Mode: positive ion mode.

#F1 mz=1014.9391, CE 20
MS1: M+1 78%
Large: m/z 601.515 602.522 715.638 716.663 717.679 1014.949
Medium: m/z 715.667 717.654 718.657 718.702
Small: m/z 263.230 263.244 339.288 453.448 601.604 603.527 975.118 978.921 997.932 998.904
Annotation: Composition C65H124NO6+; not identified further. Class: Glycerolipids. It comes off at 688 s.
Peaks: 1014.949 = precursor; 998.904 = C64H120NO6+; 978.921 = C65H120NO4+; 718.702 = C47H92NO3+; 717.679 = C47H89O4+; 716.663 = C47H88O4+•; 602.522 = C39H70O4+•; 601.515 = C39H69O4+; 453.448 = C33H57+

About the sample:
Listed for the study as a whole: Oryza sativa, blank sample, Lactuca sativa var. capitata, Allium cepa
MS platform: Waters Xevo G2 Q-Tof
Sample: tissue: caryopsis; organism: Oryza sativa; cultivar: Kasalath
Project: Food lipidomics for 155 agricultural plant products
